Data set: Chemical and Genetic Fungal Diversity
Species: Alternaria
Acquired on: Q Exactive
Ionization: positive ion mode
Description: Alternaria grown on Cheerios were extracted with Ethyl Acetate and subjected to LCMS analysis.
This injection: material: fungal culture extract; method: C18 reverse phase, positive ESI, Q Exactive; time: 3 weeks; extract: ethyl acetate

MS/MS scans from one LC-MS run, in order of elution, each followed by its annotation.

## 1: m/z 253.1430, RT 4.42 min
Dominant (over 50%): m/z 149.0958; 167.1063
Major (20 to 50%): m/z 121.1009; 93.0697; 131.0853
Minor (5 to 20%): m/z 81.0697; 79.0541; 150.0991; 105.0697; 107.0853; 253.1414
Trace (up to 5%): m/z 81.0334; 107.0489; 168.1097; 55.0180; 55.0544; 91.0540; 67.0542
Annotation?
Ion C14H21O4+, likely [M+H]+ of C14H20O4; structure open. Estimated probability 0.93.
Peak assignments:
253.1414 = C14H21O4+ (precursor)
167.1063 = C10H15O2+
149.0958 = C10H13O+
131.0853 = C10H11+
107.0853 = C8H11+
105.0697 = C8H9+
93.0697 = C7H9+
81.0697 = C6H9+
79.0541 = C6H7+
Structure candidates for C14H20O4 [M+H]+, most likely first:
(3,5-dihydroxy-1-adamantyl) 2-methylprop-2-enoate, C=C(C)C(=O)OC12CC3CC(O)(CC(O)(C3)C1)C2: 16%
C=C(C)C(=O)OC1CC2CC1C1CC(O)C(O)C21: 6%
(1,3-dihydroxy-2-adamantyl) 2-methylprop-2-enoate, C=C(C)C(=O)OC1C2(O)CC3CC(C2)CC1(O)C3: 5%
C=C(C)C(=O)OC1CC2CC1C1C(O)C(O)CC21: 5%
[1-(5-oxooxolan-2-yl)cyclohexyl] 2-methylprop-2-enoate, C=C(C)C(=O)OC1(C2CCC(=O)O2)CCCCC1: 4%
other: 64%

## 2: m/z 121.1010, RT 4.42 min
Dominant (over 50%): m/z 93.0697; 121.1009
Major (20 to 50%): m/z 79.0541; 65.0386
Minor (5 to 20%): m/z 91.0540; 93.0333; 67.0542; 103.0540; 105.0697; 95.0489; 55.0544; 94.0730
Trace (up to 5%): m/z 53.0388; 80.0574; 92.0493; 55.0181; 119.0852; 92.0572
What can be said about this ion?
Composition C9H13+; not identified further. Estimated probability 1.00.
Peak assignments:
105.0697 = C8H9+
93.0697 = C7H9+
91.0540 = C7H7+
79.0541 = C6H7+
67.0542 = C5H7+
65.0386 = C5H5+
55.0544 = C4H7+

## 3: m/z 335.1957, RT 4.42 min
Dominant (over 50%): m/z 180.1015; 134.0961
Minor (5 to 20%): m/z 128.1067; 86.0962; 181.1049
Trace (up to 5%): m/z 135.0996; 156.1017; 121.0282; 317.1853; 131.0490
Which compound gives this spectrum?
Composition C18H27N2O4+; not identified further. Likely class: Carboxylic acids and derivatives. Estimated probability 1.00.
Peak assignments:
180.1015 = C10H14NO2+
156.1017 = C8H14NO2+
134.0961 = C9H12N+
128.1067 = C7H14NO+
86.0962 = C5H12N+

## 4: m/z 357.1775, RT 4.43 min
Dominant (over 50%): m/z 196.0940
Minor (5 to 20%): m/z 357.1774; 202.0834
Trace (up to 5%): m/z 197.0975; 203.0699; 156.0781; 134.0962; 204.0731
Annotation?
Ion C18H26N2NaO4+, likely [M+Na]+ of C18H26N2O4; structure open. Likely class: Carboxylic acids and derivatives. Estimated probability 1.00.
Peak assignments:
357.1774 = C18H26N2NaO4+ (precursor)
202.0834 = C10H13NNaO2+
196.0940 = C8H15NNaO3+
Structure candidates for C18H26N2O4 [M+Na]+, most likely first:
Simplicilliumtide H, CCC(C)C(NC(C)=O)C(=O)N(C)C(Cc1ccccc1)C(=O)O: 28%
CC(=O)NC(CC(C)C)C(=O)N(C)C(Cc1ccccc1)C(=O)O (in silico): 10%
CC(NC(=O)C(C)(C)C)C(=O)N(C)C(Cc1ccccc1)C(=O)O: 6%
other: 56%

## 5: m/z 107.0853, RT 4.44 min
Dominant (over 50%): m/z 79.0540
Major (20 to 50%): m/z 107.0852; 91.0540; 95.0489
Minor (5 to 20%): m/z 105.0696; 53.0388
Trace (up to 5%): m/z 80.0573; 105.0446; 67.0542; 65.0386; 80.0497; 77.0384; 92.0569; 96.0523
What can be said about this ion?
Composition C8H11+; not identified further. Estimated probability 1.00.
Peak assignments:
107.0852 = C8H11+ (precursor)
91.0540 = C7H7+
79.0540 = C6H7+
53.0388 = C4H5+
Structure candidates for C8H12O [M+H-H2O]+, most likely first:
2,5-dimethylcyclohexa-2,4-dien-1-ol, CC1=CC=C(C)C(O)C1: 7%
1,5-dimethylcyclohexa-2,4-dien-1-ol, CC1=CC=CC(C)(O)C1: 6%
1,4-dimethylcyclohexa-2,4-dien-1-ol, CC1=CCC(C)(O)C=C1: 5%
other: 82%

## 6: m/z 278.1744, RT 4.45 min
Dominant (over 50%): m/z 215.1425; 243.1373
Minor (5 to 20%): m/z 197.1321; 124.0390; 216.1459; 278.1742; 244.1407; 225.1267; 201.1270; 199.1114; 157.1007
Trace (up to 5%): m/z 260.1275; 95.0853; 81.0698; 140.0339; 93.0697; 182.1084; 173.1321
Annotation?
Ion C16H24NO3+, likely [M+NH4]+ of C16H20O3; structure open. Estimated probability 0.99.
Peak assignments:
278.1742 = C16H24NO3+ (precursor)
243.1373 = C16H19O2+
225.1267 = C16H17O+
215.1425 = C15H19O+
201.1270 = C14H17O+
199.1114 = C14H15O+
197.1321 = C15H17+
157.1007 = C12H13+

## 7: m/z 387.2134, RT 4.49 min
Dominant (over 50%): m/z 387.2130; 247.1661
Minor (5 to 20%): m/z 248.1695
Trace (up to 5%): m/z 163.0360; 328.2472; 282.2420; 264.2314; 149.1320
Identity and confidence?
Ion C21H32NaO5+, likely [M+Na]+ of C21H32O5; structure open. Estimated probability 0.98.
Peak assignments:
387.2130 = C21H32NaO5+ (precursor)
247.1661 = C14H24NaO2+
Structure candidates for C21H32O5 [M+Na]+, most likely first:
Talarolutin B, CC1CC(=O)C2=C(O1)OC1(C)CCC3C(C)(C)C(O)CC(O)C3(C)C1C2: 22%
Tricycloalternarene 6a, CC(CCC(O)C(C)(C)O)C1=CCC2(C)OC3=C(CC12)C(=O)CCC3O: 11%
Tricycloalternarene E, CC(CO)CCCC(C)C1=CCC2(C)OC3=C(CC12O)C(=O)C(O)CC3: 11%
Tricycloalternarene 6b, CC(CCC(O)C(C)(C)O)C1=CCC2(C)OC3=C(CC12)C(=O)C(O)CC3: 8%
other: 48%

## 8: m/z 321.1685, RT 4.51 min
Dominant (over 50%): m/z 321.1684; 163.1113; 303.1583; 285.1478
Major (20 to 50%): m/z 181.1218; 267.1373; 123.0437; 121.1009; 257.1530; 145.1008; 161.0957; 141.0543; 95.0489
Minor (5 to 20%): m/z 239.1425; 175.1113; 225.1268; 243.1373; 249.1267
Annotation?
Ion C18H25O5+, likely [M+H]+ of C18H24O5; structure open. Estimated probability 0.97.
Peak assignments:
321.1684 = C18H25O5+ (precursor)
303.1583 = C18H23O4+
285.1478 = C18H21O3+
267.1373 = C18H19O2+
257.1530 = C17H21O2+
249.1267 = C18H17O+
243.1373 = C16H19O2+
239.1425 = C17H19O+
225.1268 = C16H17O+
181.1218 = C11H17O2+
175.1113 = C12H15O+
163.1113 = C11H15O+
161.0957 = C11H13O+
145.1008 = C11H13+
141.0543 = C7H9O3+
123.0437 = C7H7O2+
95.0489 = C6H7O+
Structure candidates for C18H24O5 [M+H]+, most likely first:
CC12CCC3C(CCC4(O)C(O)C(=O)C=CC34O)C1CCC2=O: 4%
Tricycloalternarene L, CC(CCC(=O)O)C1=CCC2(C)OC3=C(CC12)C(=O)CCC3O: 3%
Tricycloalternarene a, CC(CCC(=O)O)C1=CCC2(C)OC3=C(CC12)C(=O)C(O)CC3: 3%
other: 90%

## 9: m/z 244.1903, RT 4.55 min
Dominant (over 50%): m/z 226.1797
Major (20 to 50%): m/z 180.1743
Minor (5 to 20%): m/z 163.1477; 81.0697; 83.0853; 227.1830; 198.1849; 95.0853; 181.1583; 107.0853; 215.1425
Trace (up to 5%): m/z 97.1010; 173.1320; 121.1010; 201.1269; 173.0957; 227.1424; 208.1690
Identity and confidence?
Ion C13H26NO3+, likely [M+H]+ of C13H25NO3; structure open. Likely class: Fatty Acyls. Estimated probability 0.97.
Peak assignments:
226.1797 = C13H24NO2+
198.1849 = C12H24NO+
181.1583 = C12H21O+
180.1743 = C12H22N+
173.1320 = C13H17+
163.1477 = C12H19+
107.0853 = C8H11+
97.1010 = C7H13+
95.0853 = C7H11+
83.0853 = C6H11+
81.0697 = C6H9+
Structure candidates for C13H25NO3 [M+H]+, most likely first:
13-amino-13-oxotridecanoic acid, NC(=O)CCCCCCCCCCCC(=O)O (in silico): 21%
other: 79%

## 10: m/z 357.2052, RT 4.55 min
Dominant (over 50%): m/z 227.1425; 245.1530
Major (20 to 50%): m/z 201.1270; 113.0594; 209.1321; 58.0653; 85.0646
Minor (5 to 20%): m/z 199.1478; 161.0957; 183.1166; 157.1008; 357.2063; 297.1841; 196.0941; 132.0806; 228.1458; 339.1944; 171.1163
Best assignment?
Composition C22H29O4+; not identified further. Estimated probability 0.99.
Peak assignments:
357.2063 = C22H29O4+ (precursor)
339.1944 = C22H27O3+
297.1841 = C20H25O2+
245.1530 = C16H21O2+
227.1425 = C16H19O+
209.1321 = C16H17+
201.1270 = C14H17O+
199.1478 = C15H19+
183.1166 = C14H15+
171.1163 = C13H15+
161.0957 = C11H13O+
157.1008 = C12H13+
113.0594 = C6H9O2+
85.0646 = C5H9O+

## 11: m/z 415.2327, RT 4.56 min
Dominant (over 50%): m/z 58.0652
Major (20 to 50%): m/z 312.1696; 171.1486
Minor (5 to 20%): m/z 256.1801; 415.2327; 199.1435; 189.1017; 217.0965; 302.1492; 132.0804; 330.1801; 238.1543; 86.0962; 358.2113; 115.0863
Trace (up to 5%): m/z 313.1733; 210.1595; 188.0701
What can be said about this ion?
Tentoxin, C22H30N4O4, [M+H]+, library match (level 2). SMILES CC(C)CC1NC(=O)C(C)N(C)C(=O)CNC(=O)C(=Cc2ccccc2)N(C)C1=O No standard was run, so an isomer is possible. Compound class: Organic acids and derivatives > Carboxylic acids and derivatives.
Peak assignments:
415.2327 = C22H31N4O4+ (precursor)
358.2113 = C20H28N3O3+
330.1801 = C18H24N3O3+
312.1696 = C18H22N3O2+
302.1492 = C16H20N3O3+
256.1801 = C16H22N3+
238.1543 = C12H20N3O2+
217.0965 = C12H13N2O2+
210.1595 = C11H20N3O+
199.1435 = C10H19N2O2+
189.1017 = C11H13N2O+
188.0701 = C11H10NO2+
171.1486 = C9H19N2O+
132.0804 = C9H10N+
115.0863 = C5H11N2O+
86.0962 = C5H12N+
58.0652 = C3H8N+

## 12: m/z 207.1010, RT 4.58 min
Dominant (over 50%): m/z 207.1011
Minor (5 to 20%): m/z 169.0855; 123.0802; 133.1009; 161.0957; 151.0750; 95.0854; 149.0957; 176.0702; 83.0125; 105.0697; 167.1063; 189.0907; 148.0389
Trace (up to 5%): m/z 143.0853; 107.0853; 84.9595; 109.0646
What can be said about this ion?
Precursor ion composition C12H15O3+; no structure assigned.
Peak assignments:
207.1011 = C12H15O3+ (precursor)
189.0907 = C12H13O2+
169.0855 = C9H13O3+
161.0957 = C11H13O+
151.0750 = C9H11O2+
149.0957 = C10H13O+
143.0853 = C11H11+
133.1009 = C10H13+
123.0802 = C8H11O+
109.0646 = C7H9O+
107.0853 = C8H11+
105.0697 = C8H9+
95.0854 = C7H11+
83.0125 = C4H3O2+

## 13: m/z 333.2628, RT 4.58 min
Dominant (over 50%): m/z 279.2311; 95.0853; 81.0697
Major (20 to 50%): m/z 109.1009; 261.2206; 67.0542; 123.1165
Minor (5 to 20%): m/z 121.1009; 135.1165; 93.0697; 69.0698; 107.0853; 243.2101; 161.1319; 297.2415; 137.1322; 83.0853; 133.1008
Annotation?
Ion C18H37O5+, likely [M+H]+ of C18H36O5; structure open. Likely class: Fatty Acyls. Estimated probability 0.97.
Peak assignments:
297.2415 = C18H33O3+
279.2311 = C18H31O2+
261.2206 = C18H29O+
243.2101 = C18H27+
161.1319 = C12H17+
137.1322 = C10H17+
135.1165 = C10H15+
133.1008 = C10H13+
123.1165 = C9H15+
109.1009 = C8H13+
107.0853 = C8H11+
95.0853 = C7H11+
93.0697 = C7H9+
83.0853 = C6H11+
81.0697 = C6H9+
69.0698 = C5H9+
67.0542 = C5H7+
Structure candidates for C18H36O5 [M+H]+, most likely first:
CCCCCC(O)C(O)CC(O)CCCCCCCCC(=O)O (in silico): 5%
9,10,13-trihydroxystearic acid, CCCCCC(O)CCC(O)C(O)CCCCCCCC(=O)O: 4%
9,12,13-trihydroxyoctadecanoic acid, CCCCCC(O)C(O)CCC(O)CCCCCCCC(=O)O (in silico): 3%
other: 88%

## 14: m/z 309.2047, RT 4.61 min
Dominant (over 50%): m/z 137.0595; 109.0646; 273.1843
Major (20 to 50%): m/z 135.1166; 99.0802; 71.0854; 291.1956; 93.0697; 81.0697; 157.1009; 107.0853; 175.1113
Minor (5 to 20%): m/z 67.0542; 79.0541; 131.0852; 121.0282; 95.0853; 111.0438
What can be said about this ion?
Composition C18H29O4+; not identified further. Estimated probability 1.00.
Peak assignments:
291.1956 = C18H27O3+
273.1843 = C18H25O2+
175.1113 = C12H15O+
157.1009 = C12H13+
137.0595 = C8H9O2+
135.1166 = C10H15+
131.0852 = C10H11+
121.0282 = C7H5O2+
111.0438 = C6H7O2+
109.0646 = C7H9O+
107.0853 = C8H11+
99.0802 = C6H11O+
95.0853 = C7H11+
93.0697 = C7H9+
81.0697 = C6H9+
79.0541 = C6H7+
71.0854 = C5H11+
67.0542 = C5H7+

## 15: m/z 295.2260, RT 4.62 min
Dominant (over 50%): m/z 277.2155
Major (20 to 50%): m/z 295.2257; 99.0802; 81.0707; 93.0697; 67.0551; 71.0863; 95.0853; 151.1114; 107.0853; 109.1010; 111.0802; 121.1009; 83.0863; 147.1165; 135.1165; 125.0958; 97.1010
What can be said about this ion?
Composition C18H31O3+; not identified further. Estimated probability 1.00.
Peak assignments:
295.2257 = C18H31O3+ (precursor)
277.2155 = C18H29O2+
151.1114 = C10H15O+
147.1165 = C11H15+
135.1165 = C10H15+
125.0958 = C8H13O+
111.0802 = C7H11O+
109.1010 = C8H13+
107.0853 = C8H11+
99.0802 = C6H11O+
97.1010 = C7H13+
95.0853 = C7H11+
93.0697 = C7H9+
83.0863 = C6H11+
81.0707 = C6H9+
71.0863 = C5H11+

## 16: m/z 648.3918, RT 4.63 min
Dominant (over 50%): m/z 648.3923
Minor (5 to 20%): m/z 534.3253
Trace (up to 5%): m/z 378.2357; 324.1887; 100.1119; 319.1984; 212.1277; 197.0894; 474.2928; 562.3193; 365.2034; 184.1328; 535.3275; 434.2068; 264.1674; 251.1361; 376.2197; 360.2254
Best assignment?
Ion C31H55N5NaO8+, likely [M+Na]+ of C31H55N5O8; structure open. Likely class: Peptidomimetics. Estimated probability 0.98.
Peak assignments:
648.3923 = C31H55N5NaO8+ (precursor)
562.3193 = C26H45N5NaO7+
534.3253 = C25H45N5NaO6+
378.2357 = C18H33N3NaO4+
376.2197 = C18H31N3NaO4+
360.2254 = C18H31N3NaO3+
324.1887 = C14H27N3NaO4+
319.1984 = C16H28N2NaO3+
264.1674 = C12H23N3NaO2+
251.1361 = C11H20N2NaO3+
212.1277 = C11H18NO3+
197.0894 = C7H14N2NaO3+
184.1328 = C10H18NO2+
100.1119 = C6H14N+

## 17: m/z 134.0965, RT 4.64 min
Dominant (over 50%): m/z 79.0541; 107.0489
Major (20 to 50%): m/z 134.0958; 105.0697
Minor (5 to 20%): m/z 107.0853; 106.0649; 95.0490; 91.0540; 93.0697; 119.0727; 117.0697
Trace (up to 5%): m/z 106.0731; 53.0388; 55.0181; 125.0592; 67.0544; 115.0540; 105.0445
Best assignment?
Composition C9H12N+; not identified further. Estimated probability 1.00.
Peak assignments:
134.0958 = C9H12N+ (precursor)
117.0697 = C9H9+
107.0853 = C8H11+
106.0649 = C7H8N+
105.0697 = C8H9+
93.0697 = C7H9+
91.0540 = C7H7+
79.0541 = C6H7+
53.0388 = C4H5+

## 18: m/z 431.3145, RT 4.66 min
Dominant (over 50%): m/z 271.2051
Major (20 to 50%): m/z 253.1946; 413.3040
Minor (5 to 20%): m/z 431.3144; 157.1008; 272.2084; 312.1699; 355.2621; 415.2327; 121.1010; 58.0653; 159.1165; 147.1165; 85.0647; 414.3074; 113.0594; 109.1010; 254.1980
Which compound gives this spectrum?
Ion C27H43O4+, likely [M+H]+ of C27H42O4; structure open. Likely class: Steroids and steroid derivatives. Estimated probability 0.98.
Peak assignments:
431.3144 = C27H43O4+ (precursor)
413.3040 = C27H41O3+
355.2621 = C24H35O2+
271.2051 = C19H27O+
253.1946 = C19H25+
159.1165 = C12H15+
157.1008 = C12H13+
147.1165 = C11H15+
113.0594 = C6H9O2+
109.1010 = C8H13+
85.0647 = C5H9O+

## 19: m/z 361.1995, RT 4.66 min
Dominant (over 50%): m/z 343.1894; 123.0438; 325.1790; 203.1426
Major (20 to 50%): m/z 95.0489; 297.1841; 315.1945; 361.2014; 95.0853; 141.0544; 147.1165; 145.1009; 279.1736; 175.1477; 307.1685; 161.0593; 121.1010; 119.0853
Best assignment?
Composition C21H29O5+; not identified further. Likely class: Prenol lipids. Estimated probability 1.00.
Peak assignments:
361.2014 = C21H29O5+ (precursor)
343.1894 = C21H27O4+
325.1790 = C21H25O3+
315.1945 = C20H27O3+
307.1685 = C21H23O2+
297.1841 = C20H25O2+
279.1736 = C20H23O+
203.1426 = C14H19O+
175.1477 = C13H19+
161.0593 = C10H9O2+
147.1165 = C11H15+
145.1009 = C11H13+
141.0544 = C7H9O3+
123.0438 = C7H7O2+
119.0853 = C9H11+
95.0853 = C7H11+
95.0489 = C6H7O+

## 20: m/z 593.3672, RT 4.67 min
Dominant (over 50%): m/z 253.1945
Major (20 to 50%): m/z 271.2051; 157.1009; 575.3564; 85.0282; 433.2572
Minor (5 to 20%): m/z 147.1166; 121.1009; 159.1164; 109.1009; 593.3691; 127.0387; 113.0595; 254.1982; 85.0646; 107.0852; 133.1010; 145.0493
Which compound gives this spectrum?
Composition C33H53O9+; not identified further. Likely class: Steroids and steroid derivatives. Estimated probability 1.00.
Peak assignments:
593.3691 = C33H53O9+ (precursor)
575.3564 = C33H51O8+
433.2572 = C25H37O6+
271.2051 = C19H27O+
253.1945 = C19H25+
159.1164 = C12H15+
157.1009 = C12H13+
147.1166 = C11H15+
145.0493 = C6H9O4+
133.1010 = C10H13+
127.0387 = C6H7O3+
113.0595 = C6H9O2+
109.1009 = C8H13+
107.0852 = C8H11+
85.0646 = C5H9O+
85.0282 = C4H5O2+

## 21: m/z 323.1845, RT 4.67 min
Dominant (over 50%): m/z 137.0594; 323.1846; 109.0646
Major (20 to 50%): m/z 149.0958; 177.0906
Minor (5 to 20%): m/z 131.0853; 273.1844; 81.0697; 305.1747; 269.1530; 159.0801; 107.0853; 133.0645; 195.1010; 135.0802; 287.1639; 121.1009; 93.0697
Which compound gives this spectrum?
Composition C18H27O5+; not identified further. Estimated probability 0.99.
Peak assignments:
323.1846 = C18H27O5+ (precursor)
305.1747 = C18H25O4+
287.1639 = C18H23O3+
269.1530 = C18H21O2+
195.1010 = C11H15O3+
177.0906 = C11H13O2+
159.0801 = C11H11O+
149.0958 = C10H13O+
137.0594 = C8H9O2+
135.0802 = C9H11O+
133.0645 = C9H9O+
131.0853 = C10H11+
109.0646 = C7H9O+
107.0853 = C8H11+
93.0697 = C7H9+
81.0697 = C6H9+

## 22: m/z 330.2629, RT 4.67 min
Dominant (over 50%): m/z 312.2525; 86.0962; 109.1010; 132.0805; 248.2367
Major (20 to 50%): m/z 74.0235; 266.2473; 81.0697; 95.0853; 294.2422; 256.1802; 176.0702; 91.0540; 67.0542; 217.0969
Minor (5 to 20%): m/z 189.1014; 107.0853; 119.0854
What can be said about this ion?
Ion C18H36NO4+, likely [M+H]+ of C18H35NO4; structure open. Estimated probability 0.97.
Peak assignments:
312.2525 = C18H34NO3+
294.2422 = C18H32NO2+
266.2473 = C17H32NO+
248.2367 = C17H30N+
132.0805 = C9H10N+
119.0854 = C9H11+
109.1010 = C8H13+
107.0853 = C8H11+
95.0853 = C7H11+
91.0540 = C7H7+
86.0962 = C5H12N+
81.0697 = C6H9+
74.0235 = C2H4NO2+
67.0542 = C5H7+

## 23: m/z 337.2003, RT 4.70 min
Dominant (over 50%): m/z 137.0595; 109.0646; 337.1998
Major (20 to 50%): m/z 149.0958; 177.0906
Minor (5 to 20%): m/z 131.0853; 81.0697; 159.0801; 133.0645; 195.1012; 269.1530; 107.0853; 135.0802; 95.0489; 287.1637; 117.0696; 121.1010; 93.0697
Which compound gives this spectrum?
Composition C19H29O5+; not identified further. Estimated probability 0.95.
Peak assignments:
337.1998 = C19H29O5+ (precursor)
287.1637 = C18H23O3+
269.1530 = C18H21O2+
195.1012 = C11H15O3+
177.0906 = C11H13O2+
159.0801 = C11H11O+
149.0958 = C10H13O+
137.0595 = C8H9O2+
135.0802 = C9H11O+
133.0645 = C9H9O+
131.0853 = C10H11+
117.0696 = C9H9+
109.0646 = C7H9O+
107.0853 = C8H11+
95.0489 = C6H7O+
93.0697 = C7H9+
81.0697 = C6H9+

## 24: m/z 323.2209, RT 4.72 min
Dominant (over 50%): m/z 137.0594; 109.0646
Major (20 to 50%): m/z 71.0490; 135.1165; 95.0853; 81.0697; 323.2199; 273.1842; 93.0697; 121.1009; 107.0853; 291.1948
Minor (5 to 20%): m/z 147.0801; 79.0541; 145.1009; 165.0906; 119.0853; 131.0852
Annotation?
Composition C19H31O4+; not identified further. Estimated probability 1.00.
Peak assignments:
323.2199 = C19H31O4+ (precursor)
291.1948 = C18H27O3+
273.1842 = C18H25O2+
165.0906 = C10H13O2+
147.0801 = C10H11O+
145.1009 = C11H13+
137.0594 = C8H9O2+
135.1165 = C10H15+
131.0852 = C10H11+
119.0853 = C9H11+
109.0646 = C7H9O+
107.0853 = C8H11+
95.0853 = C7H11+
93.0697 = C7H9+
81.0697 = C6H9+
79.0541 = C6H7+
71.0490 = C4H7O+

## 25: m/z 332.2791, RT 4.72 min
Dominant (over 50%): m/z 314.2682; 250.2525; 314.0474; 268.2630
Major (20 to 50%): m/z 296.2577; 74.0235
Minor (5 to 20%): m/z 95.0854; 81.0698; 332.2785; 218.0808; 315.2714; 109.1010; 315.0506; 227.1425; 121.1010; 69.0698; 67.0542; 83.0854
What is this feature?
Ion C18H38NO4+, likely [M+H]+ of C18H37NO4; structure open. Likely class: Fatty Acyls. Estimated probability 0.98.
Peak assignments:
332.2785 = C18H38NO4+ (precursor)
314.2682 = C18H36NO3+
296.2577 = C18H34NO2+
268.2630 = C17H34NO+
250.2525 = C17H32N+
109.1010 = C8H13+
95.0854 = C7H11+
83.0854 = C6H11+
81.0698 = C6H9+
74.0235 = C2H4NO2+
69.0698 = C5H9+
67.0542 = C5H7+
Structure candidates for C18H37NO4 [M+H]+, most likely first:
Simplifungin, CCCCCCC(O)CCCCCCCCC(O)C(N)C(=O)O: 10%
CCCCCCCCCCCCCC(O)CC(O)C(N)C(=O)O (in silico): 3%
other: 87%

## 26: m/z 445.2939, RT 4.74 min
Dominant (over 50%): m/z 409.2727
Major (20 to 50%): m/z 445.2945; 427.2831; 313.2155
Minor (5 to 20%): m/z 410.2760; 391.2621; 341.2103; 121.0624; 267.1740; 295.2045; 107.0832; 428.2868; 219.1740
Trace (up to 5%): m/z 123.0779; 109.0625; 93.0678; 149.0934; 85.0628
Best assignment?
Ion C27H41O5+, likely [M+H]+ of C27H40O5; structure open. Estimated probability 0.92.
Peak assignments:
445.2945 = C27H41O5+ (precursor)
427.2831 = C27H39O4+
409.2727 = C27H37O3+
391.2621 = C27H35O2+
341.2103 = C22H29O3+
313.2155 = C21H29O2+
295.2045 = C21H27O+
267.1740 = C19H23O+
219.1740 = C15H23O+

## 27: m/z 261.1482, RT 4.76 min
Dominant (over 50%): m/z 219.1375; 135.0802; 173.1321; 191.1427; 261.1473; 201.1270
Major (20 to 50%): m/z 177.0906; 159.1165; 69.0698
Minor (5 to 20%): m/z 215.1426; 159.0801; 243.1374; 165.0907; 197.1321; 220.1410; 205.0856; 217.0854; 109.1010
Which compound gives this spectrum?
Composition C16H21O3+; not identified further. Estimated probability 1.00.
Peak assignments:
261.1473 = C16H21O3+ (precursor)
243.1374 = C16H19O2+
219.1375 = C14H19O2+
217.0854 = C13H13O3+
215.1426 = C15H19O+
205.0856 = C12H13O3+
201.1270 = C14H17O+
197.1321 = C15H17+
191.1427 = C13H19O+
177.0906 = C11H13O2+
173.1321 = C13H17+
165.0907 = C10H13O2+
159.1165 = C12H15+
159.0801 = C11H11O+
135.0802 = C9H11O+
109.1010 = C8H13+
69.0698 = C5H9+

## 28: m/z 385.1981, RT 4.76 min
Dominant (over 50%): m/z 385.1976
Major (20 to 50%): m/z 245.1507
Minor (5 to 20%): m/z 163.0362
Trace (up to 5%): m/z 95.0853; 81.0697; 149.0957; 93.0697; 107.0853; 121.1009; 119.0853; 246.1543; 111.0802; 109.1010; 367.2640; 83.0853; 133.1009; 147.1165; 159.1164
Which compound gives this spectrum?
Ion C21H30NaO5+, likely [M+Na]+ of C21H30O5; structure open. Estimated probability 0.92.
Peak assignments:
385.1976 = C21H30NaO5+ (precursor)
245.1507 = C14H22NaO2+
163.0362 = C7H8NaO3+
159.1164 = C12H15+
149.0957 = C10H13O+
147.1165 = C11H15+
133.1009 = C10H13+
119.0853 = C9H11+
111.0802 = C7H11O+
109.1010 = C8H13+
107.0853 = C8H11+
95.0853 = C7H11+
93.0697 = C7H9+
83.0853 = C6H11+
81.0697 = C6H9+

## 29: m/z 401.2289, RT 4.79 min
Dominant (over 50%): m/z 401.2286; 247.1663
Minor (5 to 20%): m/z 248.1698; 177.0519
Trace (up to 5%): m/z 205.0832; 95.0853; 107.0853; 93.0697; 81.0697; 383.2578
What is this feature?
Ion C22H34NaO5+, likely [M+Na]+ of C22H34O5; structure open. Likely class: Prenol lipids. Estimated probability 1.00.
Peak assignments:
401.2286 = C22H34NaO5+ (precursor)
247.1663 = C14H24NaO2+
177.0519 = C8H10NaO3+
Structure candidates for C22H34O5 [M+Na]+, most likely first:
Tricycloalternarene 7b, COC1CCC2=C(CC3C(C(C)CCC(O)C(C)(C)O)=CCC3(C)O2)C1=O: 9%
Tricycloalternarene 7a, COC1CCC(=O)C2=C1OC1(C)CC=C(C(C)CCC(O)C(C)(C)O)C1C2: 7%
other: 84%
